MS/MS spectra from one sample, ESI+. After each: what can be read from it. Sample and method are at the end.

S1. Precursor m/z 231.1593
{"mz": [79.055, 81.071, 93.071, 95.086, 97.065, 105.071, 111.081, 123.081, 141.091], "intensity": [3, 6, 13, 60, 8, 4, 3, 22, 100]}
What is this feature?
Likely formula C12H22O4 ([M+H]+, ion C12H23O4+). Confidence 0.98. tR 3.5 min.
Assigned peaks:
- 81.071 C6H9+
- 93.071 C7H9+
- 95.086 C7H11+
- 97.065 C6H9O+
- 105.071 C8H9+
- 123.081 C8H11O+
- 141.091 C8H13O2+

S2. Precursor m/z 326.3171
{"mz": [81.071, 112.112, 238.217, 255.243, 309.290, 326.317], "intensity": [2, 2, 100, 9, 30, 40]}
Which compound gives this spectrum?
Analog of FA 11:1 amide of spermidine; mass difference +14.0157, +CH2. Ion C19H40N3O+, neutral C19H39N3O. Reads as one more CH2 (methylated form or homolog). The link is tentative. tR 3.8 min.
Assigned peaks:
- 81.071 C6H9+
- 112.112 C7H14N+
- 238.217 C15H28NO+
- 255.243 C15H31N2O+
- 309.290 C19H37N2O+
- 326.317 C19H40N3O+ (precursor)

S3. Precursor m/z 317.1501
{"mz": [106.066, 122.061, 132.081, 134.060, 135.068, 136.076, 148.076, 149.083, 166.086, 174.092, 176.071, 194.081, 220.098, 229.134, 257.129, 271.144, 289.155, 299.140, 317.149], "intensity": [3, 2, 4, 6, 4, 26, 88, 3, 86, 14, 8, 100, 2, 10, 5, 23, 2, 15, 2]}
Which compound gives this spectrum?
Likely formula C17H20N2O4 ([M+H]+, ion C17H21N2O4+). Confidence 0.86. tR 3.8 min.
Assigned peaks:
- 132.081 C9H10N+
- 134.060 C8H8NO+
- 136.076 C8H10NO+
- 148.076 C9H10NO+
- 166.086 C9H12NO2+
- 174.092 C11H12NO+
- 176.071 C10H10NO2+
- 194.081 C10H12NO3+
- 229.134 C14H17N2O+
- 257.129 C15H17N2O2+
- 299.140 C17H19N2O3+
- 317.149 C17H21N2O4+ (precursor)
Structure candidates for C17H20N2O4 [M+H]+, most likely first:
- Cc1c(C=O)[nH]c(Cc2[nH]c(C=O)c(C)c2CCC(=O)O)c1C (in silico) (0.13)
- Cc1c(C=O)[nH]c(Cc2[nH]c(C=O)c(CCC(=O)O)c2C)c1C (in silico) (0.03)
- none of these (0.84)

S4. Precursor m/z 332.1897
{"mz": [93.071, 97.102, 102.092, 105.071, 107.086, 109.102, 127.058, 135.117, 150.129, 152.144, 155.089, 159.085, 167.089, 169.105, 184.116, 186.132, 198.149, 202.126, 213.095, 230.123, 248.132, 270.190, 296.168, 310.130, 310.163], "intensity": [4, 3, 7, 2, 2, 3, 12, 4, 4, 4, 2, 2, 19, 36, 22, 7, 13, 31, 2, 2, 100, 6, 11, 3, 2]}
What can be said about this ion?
Likely formula C16H29NO4S ([M+H]+, ion C16H30NO4S+). Confidence 0.90. tR 4.2 min.
Assigned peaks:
- 93.071 C7H9+
- 102.092 C5H12NO+
- 127.058 C7H11S+
- 135.117 C10H15+
- 167.089 C10H15S+
- 169.105 C10H17S+
- 184.116 C10H18NS+
- 186.132 C10H20NS+
- 198.149 C11H20NO2+
- 202.126 C10H20NOS+
- 248.132 C11H22NO3S+
- 270.190 C15H28NOS+
- 296.168 C16H26NO2S+

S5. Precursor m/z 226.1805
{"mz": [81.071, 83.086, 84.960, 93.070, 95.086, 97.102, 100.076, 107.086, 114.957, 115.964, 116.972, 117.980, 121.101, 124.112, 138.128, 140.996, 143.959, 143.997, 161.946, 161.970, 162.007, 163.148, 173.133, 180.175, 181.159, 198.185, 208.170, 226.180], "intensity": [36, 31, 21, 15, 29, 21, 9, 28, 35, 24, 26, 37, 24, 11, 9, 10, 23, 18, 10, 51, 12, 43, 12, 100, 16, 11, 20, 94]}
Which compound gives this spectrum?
Ion formula C13H24NO2+; adduct and structure open. Confidence 1.00. tR 4.3 min.
Assigned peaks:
- 81.071 C6H9+
- 83.086 C6H11+
- 93.070 C7H9+
- 95.086 C7H11+
- 97.102 C7H13+
- 100.076 C5H10NO+
- 107.086 C8H11+
- 121.101 C9H13+
- 124.112 C8H14N+
- 138.128 C9H16N+
- 163.148 C12H19+
- 173.133 C13H17+
- 180.175 C12H22N+
- 181.159 C12H21O+
- 198.185 C12H24NO+
- 208.170 C13H22NO+
- 226.180 C13H24NO2+ (precursor)
Structure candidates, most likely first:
- 13-amino-13-oxotridecanoic acid, NC(=O)CCCCCCCCCCCC(=O)O as [M+H-H2O]+ (in silico) (0.09)
- azacyclotetradecane-2,14-dione, O=C1CCCCCCCCCCCC(=O)N1 as [M+H]+ (0.05)
- none of these (0.86)

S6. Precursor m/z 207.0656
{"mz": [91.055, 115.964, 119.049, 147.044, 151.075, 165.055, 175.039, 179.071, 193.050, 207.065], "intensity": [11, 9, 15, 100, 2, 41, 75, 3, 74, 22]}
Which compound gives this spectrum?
Ion formula C11H11O4+; adduct and structure open. Confidence 1.00. tR 4.4 min.
Assigned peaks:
- 91.055 C7H7+
- 119.049 C8H7O+
- 147.044 C9H7O2+
- 165.055 C9H9O3+
- 175.039 C10H7O3+
- 193.050 C10H9O4+
- 207.065 C11H11O4+ (precursor)

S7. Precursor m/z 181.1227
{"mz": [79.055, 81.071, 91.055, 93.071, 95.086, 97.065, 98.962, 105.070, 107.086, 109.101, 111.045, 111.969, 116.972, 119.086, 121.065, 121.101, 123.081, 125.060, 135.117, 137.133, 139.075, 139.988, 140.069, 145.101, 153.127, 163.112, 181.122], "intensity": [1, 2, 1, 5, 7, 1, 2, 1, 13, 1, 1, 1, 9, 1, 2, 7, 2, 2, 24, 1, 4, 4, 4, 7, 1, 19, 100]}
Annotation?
Level 2: Dihydroactinidiolide | C11H16O2 | [M+H]+ | C1CC(C)(C)C2=CC(=O)OC2(C)C1. Belongs to Organoheterocyclic compounds > Benzofurans. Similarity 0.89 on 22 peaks. tR 4.7 min.
Assigned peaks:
- 79.055 C6H7+
- 81.071 C6H9+
- 91.055 C7H7+
- 93.071 C7H9+
- 95.086 C7H11+
- 97.065 C6H9O+
- 105.070 C8H9+
- 107.086 C8H11+
- 109.101 C8H13+
- 111.045 C6H7O2+
- 119.086 C9H11+
- 121.065 C8H9O+
- 121.101 C9H13+
- 123.081 C8H11O+
- 125.060 C7H9O2+
- 135.117 C10H15+
- 137.133 C10H17+
- 139.075 C8H11O2+
- 145.101 C11H13+
- 153.127 C10H17O+
- 163.112 C11H15O+
- 181.122 C11H17O2+ (precursor)

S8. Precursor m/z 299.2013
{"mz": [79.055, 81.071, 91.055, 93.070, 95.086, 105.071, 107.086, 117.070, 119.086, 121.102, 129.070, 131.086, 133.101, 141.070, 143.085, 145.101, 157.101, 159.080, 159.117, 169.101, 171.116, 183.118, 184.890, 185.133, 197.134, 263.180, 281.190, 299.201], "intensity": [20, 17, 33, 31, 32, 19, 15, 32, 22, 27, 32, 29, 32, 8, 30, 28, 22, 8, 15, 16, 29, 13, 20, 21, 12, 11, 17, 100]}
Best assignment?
Ion formula C20H27O2+; adduct and structure open. Confidence 1.00. tR 4.7 min.
Assigned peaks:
- 79.055 C6H7+
- 81.071 C6H9+
- 91.055 C7H7+
- 93.070 C7H9+
- 95.086 C7H11+
- 105.071 C8H9+
- 107.086 C8H11+
- 117.070 C9H9+
- 119.086 C9H11+
- 121.102 C9H13+
- 129.070 C10H9+
- 131.086 C10H11+
- 133.101 C10H13+
- 141.070 C11H9+
- 143.085 C11H11+
- 145.101 C11H13+
- 157.101 C12H13+
- 159.117 C12H15+
- 169.101 C13H13+
- 183.118 C14H15+
- 185.133 C14H17+
- 197.134 C15H17+
- 263.180 C20H23+
- 281.190 C20H25O+
- 299.201 C20H27O2+ (precursor)

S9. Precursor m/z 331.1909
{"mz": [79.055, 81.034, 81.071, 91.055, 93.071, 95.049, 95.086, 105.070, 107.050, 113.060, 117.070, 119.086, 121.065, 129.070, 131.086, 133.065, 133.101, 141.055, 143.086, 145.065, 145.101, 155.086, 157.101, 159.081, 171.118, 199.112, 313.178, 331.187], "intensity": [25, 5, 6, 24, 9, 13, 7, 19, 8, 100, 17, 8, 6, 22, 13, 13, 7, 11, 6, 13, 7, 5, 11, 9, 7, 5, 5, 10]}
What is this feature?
Ion formula C20H27O4+; adduct and structure open. Confidence 1.00. tR 4.8 min.
Assigned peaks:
- 79.055 C6H7+
- 81.034 C5H5O+
- 81.071 C6H9+
- 91.055 C7H7+
- 93.071 C7H9+
- 95.049 C6H7O+
- 95.086 C7H11+
- 105.070 C8H9+
- 107.050 C7H7O+
- 113.060 C6H9O2+
- 117.070 C9H9+
- 119.086 C9H11+
- 121.065 C8H9O+
- 129.070 C10H9+
- 131.086 C10H11+
- 133.065 C9H9O+
- 133.101 C10H13+
- 141.055 C7H9O3+
- 143.086 C11H11+
- 145.065 C10H9O+
- 145.101 C11H13+
- 155.086 C12H11+
- 157.101 C12H13+
- 159.081 C11H11O+
- 171.118 C13H15+
- 199.112 C14H15O+

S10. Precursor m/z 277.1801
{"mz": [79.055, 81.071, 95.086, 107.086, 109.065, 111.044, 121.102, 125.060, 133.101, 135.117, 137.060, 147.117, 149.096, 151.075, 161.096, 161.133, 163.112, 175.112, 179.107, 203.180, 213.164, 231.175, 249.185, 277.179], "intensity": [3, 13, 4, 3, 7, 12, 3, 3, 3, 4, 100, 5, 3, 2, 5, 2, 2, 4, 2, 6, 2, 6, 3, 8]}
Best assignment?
Ion formula C17H25O3+; adduct and structure open. Confidence 1.00. tR 4.9 min.
Assigned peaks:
- 81.071 C6H9+
- 109.065 C7H9O+
- 111.044 C6H7O2+
- 137.060 C8H9O2+
- 147.117 C11H15+
- 161.096 C11H13O+
- 175.112 C12H15O+
- 203.180 C15H23+
- 231.175 C16H23O+
- 277.179 C17H25O3+ (precursor)

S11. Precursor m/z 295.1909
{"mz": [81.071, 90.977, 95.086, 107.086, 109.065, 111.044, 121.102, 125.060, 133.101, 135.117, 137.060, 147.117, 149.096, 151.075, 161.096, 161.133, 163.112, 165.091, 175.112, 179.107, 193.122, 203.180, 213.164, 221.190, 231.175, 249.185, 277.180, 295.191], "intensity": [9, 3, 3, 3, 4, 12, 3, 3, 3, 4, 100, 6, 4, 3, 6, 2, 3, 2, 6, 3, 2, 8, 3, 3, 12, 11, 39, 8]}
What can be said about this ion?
Likely formula C17H26O4 ([M+H]+, ion C17H27O4+). Confidence 0.85. tR 4.9 min.
Assigned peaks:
- 81.071 C6H9+
- 109.065 C7H9O+
- 111.044 C6H7O2+
- 135.117 C10H15+
- 137.060 C8H9O2+
- 147.117 C11H15+
- 161.096 C11H13O+
- 175.112 C12H15O+
- 203.180 C15H23+
- 231.175 C16H23O+
- 249.185 C16H25O2+
- 277.180 C17H25O3+
- 295.191 C17H27O4+ (precursor)

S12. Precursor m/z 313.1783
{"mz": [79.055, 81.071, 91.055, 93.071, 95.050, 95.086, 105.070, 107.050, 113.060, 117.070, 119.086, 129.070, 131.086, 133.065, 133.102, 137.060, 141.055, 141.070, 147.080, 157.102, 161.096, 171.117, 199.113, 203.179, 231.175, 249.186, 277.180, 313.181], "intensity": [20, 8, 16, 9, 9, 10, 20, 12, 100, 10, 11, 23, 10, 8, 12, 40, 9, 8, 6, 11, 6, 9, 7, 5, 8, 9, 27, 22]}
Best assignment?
Ion formula C20H25O3+; adduct and structure open. Confidence 0.99. tR 4.9 min.
Assigned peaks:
- 79.055 C6H7+
- 81.071 C6H9+
- 91.055 C7H7+
- 93.071 C7H9+
- 95.050 C6H7O+
- 95.086 C7H11+
- 105.070 C8H9+
- 107.050 C7H7O+
- 113.060 C6H9O2+
- 117.070 C9H9+
- 119.086 C9H11+
- 129.070 C10H9+
- 131.086 C10H11+
- 133.065 C9H9O+
- 133.102 C10H13+
- 137.060 C8H9O2+
- 141.055 C7H9O3+
- 141.070 C11H9+
- 147.080 C10H11O+
- 157.102 C12H13+
- 161.096 C11H13O+
- 171.117 C13H15+
- 199.113 C14H15O+
- 231.175 C16H23O+
- 313.181 C20H25O3+ (precursor)

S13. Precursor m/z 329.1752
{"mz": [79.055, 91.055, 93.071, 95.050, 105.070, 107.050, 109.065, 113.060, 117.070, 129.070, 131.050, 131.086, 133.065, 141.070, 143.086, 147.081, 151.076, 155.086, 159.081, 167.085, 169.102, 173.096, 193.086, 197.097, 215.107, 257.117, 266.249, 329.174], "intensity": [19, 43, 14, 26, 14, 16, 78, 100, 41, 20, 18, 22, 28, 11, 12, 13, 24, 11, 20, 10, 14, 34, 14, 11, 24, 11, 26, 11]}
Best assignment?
Likely formula C20H24O4 ([M+H]+, ion C20H25O4+). Confidence 0.70. tR 5.0 min.
Assigned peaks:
- 79.055 C6H7+
- 91.055 C7H7+
- 93.071 C7H9+
- 95.050 C6H7O+
- 105.070 C8H9+
- 107.050 C7H7O+
- 109.065 C7H9O+
- 113.060 C6H9O2+
- 117.070 C9H9+
- 129.070 C10H9+
- 131.050 C9H7O+
- 131.086 C10H11+
- 133.065 C9H9O+
- 141.070 C11H9+
- 143.086 C11H11+
- 147.081 C10H11O+
- 151.076 C9H11O2+
- 155.086 C12H11+
- 159.081 C11H11O+
- 167.085 C13H11+
- 169.102 C13H13+
- 173.096 C12H13O+
- 193.086 C11H13O3+
- 197.097 C14H13O+
- 215.107 C14H15O2+
- 257.117 C16H17O3+
- 329.174 C20H25O4+ (precursor)
Structure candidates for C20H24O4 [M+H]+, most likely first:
- Crocetin, CC(C=CC=C(C)C(=O)O)=CC=CC=C(C)C=CC=C(C)C(=O)O (0.14)
- none of these (0.86)

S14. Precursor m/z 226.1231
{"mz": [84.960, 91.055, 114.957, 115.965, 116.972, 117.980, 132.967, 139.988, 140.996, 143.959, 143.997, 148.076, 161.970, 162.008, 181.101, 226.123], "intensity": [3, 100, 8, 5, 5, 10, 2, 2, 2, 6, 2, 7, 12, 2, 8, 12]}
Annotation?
Ion formula C15H16NO+; adduct and structure open. Class: Benzene and substituted derivatives. Confidence 0.93. tR 5.0 min.
Assigned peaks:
- 91.055 C7H7+
- 148.076 C9H10NO+
- 181.101 C14H13+
- 226.123 C15H16NO+ (precursor)

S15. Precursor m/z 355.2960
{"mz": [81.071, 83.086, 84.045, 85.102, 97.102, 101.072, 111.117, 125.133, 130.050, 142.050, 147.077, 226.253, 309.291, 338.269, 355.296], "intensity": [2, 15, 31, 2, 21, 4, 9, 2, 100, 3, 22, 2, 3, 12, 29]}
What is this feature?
Likely formula C20H38N2O3 ([M+H]+, ion C20H39N2O3+). Class: Carboxylic acids and derivatives. Confidence 1.00. tR 5.0 min.
Assigned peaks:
- 83.086 C6H11+
- 84.045 C4H6NO+
- 97.102 C7H13+
- 101.072 C4H9N2O+
- 111.117 C8H15+
- 130.050 C5H8NO3+
- 147.077 C5H11N2O3+
- 338.269 C20H36NO3+
- 355.296 C20H39N2O3+ (precursor)
Structure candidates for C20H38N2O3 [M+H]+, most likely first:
- CCCCCCCCCCCCC=CCNC(CCC(N)=O)C(=O)O (in silico) (0.19)
- none of these (0.81)

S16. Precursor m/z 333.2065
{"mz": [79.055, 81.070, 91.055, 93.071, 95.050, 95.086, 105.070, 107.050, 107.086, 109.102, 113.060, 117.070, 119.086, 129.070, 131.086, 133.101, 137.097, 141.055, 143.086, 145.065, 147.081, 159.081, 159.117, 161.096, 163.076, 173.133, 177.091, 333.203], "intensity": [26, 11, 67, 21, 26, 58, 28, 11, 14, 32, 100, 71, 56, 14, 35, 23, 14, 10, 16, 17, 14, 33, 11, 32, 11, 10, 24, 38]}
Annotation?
Ion formula C20H29O4+; adduct and structure open. Confidence 1.00. tR 5.1 min.
Assigned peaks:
- 79.055 C6H7+
- 81.070 C6H9+
- 91.055 C7H7+
- 93.071 C7H9+
- 95.050 C6H7O+
- 95.086 C7H11+
- 105.070 C8H9+
- 107.050 C7H7O+
- 107.086 C8H11+
- 109.102 C8H13+
- 113.060 C6H9O2+
- 117.070 C9H9+
- 119.086 C9H11+
- 129.070 C10H9+
- 131.086 C10H11+
- 133.101 C10H13+
- 137.097 C9H13O+
- 141.055 C7H9O3+
- 143.086 C11H11+
- 145.065 C10H9O+
- 147.081 C10H11O+
- 159.081 C11H11O+
- 159.117 C12H15+
- 161.096 C11H13O+
- 163.076 C10H11O2+
- 173.133 C13H17+
- 177.091 C11H13O2+

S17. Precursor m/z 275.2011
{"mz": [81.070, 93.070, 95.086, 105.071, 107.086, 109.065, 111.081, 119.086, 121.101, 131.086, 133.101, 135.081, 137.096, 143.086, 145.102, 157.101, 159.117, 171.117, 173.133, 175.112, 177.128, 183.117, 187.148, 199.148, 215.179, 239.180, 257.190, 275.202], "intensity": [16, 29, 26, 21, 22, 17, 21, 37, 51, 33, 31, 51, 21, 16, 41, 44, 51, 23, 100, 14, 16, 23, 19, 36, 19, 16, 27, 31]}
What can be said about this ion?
Ion formula C18H27O2+; adduct and structure open. Class: Prenol lipids. Confidence 1.00. tR 5.1 min.
Assigned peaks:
- 81.070 C6H9+
- 93.070 C7H9+
- 95.086 C7H11+
- 105.071 C8H9+
- 107.086 C8H11+
- 109.065 C7H9O+
- 111.081 C7H11O+
- 119.086 C9H11+
- 121.101 C9H13+
- 131.086 C10H11+
- 133.101 C10H13+
- 135.081 C9H11O+
- 137.096 C9H13O+
- 143.086 C11H11+
- 145.102 C11H13+
- 157.101 C12H13+
- 159.117 C12H15+
- 171.117 C13H15+
- 173.133 C13H17+
- 175.112 C12H15O+
- 177.128 C12H17O+
- 187.148 C14H19+
- 199.148 C15H19+
- 215.179 C16H23+
- 239.180 C18H23+
- 257.190 C18H25O+
- 275.202 C18H27O2+ (precursor)

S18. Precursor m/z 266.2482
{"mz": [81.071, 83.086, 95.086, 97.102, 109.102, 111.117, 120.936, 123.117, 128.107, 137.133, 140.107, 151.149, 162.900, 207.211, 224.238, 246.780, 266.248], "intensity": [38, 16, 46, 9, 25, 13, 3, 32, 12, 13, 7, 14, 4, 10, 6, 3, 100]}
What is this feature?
Ion formula C17H32NO+; adduct and structure open. Confidence 0.99. tR 5.2 min.
Assigned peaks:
- 81.071 C6H9+
- 83.086 C6H11+
- 95.086 C7H11+
- 97.102 C7H13+
- 109.102 C8H13+
- 111.117 C8H15+
- 123.117 C9H15+
- 128.107 C7H14NO+
- 137.133 C10H17+
- 140.107 C8H14NO+
- 151.149 C11H19+
- 207.211 C15H27+
- 224.238 C15H30N+
- 266.248 C17H32NO+ (precursor)

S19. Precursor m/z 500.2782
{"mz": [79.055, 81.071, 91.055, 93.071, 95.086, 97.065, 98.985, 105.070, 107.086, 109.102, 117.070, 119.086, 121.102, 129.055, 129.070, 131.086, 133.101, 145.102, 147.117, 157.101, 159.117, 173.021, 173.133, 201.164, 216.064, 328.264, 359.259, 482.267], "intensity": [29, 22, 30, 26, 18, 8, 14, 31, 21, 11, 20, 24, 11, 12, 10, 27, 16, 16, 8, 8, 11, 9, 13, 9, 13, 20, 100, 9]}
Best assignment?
Level 3: LPE 20:5 | C25H42NO7P | [M+H]+. Double-bond position and branching are not determined. tR 5.2 min.
Assigned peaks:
- 79.055 C6H7+
- 81.071 C6H9+
- 91.055 C7H7+
- 93.071 C7H9+
- 95.086 C7H11+
- 97.065 C6H9O+
- 98.985 H4O4P+
- 105.070 C8H9+
- 107.086 C8H11+
- 109.102 C8H13+
- 117.070 C9H9+
- 119.086 C9H11+
- 121.102 C9H13+
- 129.055 C6H9O3+
- 129.070 C10H9+
- 131.086 C10H11+
- 133.101 C10H13+
- 145.102 C11H13+
- 147.117 C11H15+
- 159.117 C12H15+
- 173.021 C3H10O6P+
- 173.133 C13H17+
- 201.164 C15H21+
- 216.064 C5H15NO6P+
- 328.264 C22H34NO+
- 359.259 C23H35O3+
- 482.267 C25H41NO6P+

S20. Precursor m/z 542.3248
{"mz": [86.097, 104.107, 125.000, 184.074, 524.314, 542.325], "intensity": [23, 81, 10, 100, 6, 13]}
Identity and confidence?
Lipid: LPC 20:5 (C28H48NO7P, [M+H]+). The chain is known only by its carbons and double bonds. tR 5.2 min.
Assigned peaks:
- 86.097 C5H12N+
- 104.107 C5H14NO+
- 125.000 C2H6O4P+
- 184.074 C5H15NO4P+
- 524.314 C28H47NO6P+
- 542.325 C28H49NO7P+ (precursor)

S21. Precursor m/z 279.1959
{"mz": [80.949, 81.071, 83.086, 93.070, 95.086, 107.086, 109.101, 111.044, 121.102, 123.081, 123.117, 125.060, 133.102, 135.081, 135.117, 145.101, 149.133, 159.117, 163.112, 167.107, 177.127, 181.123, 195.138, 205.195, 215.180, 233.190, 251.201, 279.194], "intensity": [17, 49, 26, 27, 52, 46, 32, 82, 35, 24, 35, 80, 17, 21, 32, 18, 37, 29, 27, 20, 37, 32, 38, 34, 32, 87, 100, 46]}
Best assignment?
Ion formula C17H27O3+; adduct and structure open. Confidence 0.96. tR 5.4 min.
Assigned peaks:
- 81.071 C6H9+
- 83.086 C6H11+
- 93.070 C7H9+
- 95.086 C7H11+
- 107.086 C8H11+
- 109.101 C8H13+
- 111.044 C6H7O2+
- 121.102 C9H13+
- 123.081 C8H11O+
- 123.117 C9H15+
- 125.060 C7H9O2+
- 133.102 C10H13+
- 135.081 C9H11O+
- 135.117 C10H15+
- 145.101 C11H13+
- 149.133 C11H17+
- 159.117 C12H15+
- 163.112 C11H15O+
- 167.107 C10H15O2+
- 177.127 C12H17O+
- 181.123 C11H17O2+
- 195.138 C12H19O2+
- 205.195 C15H25+
- 215.180 C16H23+
- 233.190 C16H25O+
- 251.201 C16H27O2+
- 279.194 C17H27O3+ (precursor)

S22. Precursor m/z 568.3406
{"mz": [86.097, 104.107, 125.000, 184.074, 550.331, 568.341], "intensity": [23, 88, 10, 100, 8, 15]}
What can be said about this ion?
LPC 22:6, C30H50NO7P, [M+H]+; lysophosphatidylcholine by its class-specific fragments. The chain is known only by its carbons and double bonds. tR 5.5 min.
Assigned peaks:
- 86.097 C5H12N+
- 104.107 C5H14NO+
- 125.000 C2H6O4P+
- 184.074 C5H15NO4P+
- 550.331 C30H49NO6P+
- 568.341 C30H51NO7P+ (precursor)

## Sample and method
Species: Stachytarpheta cayennensis
MS platform: Q Exactive
This injection: extract: methanol-water (4:1); latitude and longitude as deposited: 21.65 N, 158.07 W; material: plant; method: C18 reverse phase, positive mode, Q Exactive
Dataset: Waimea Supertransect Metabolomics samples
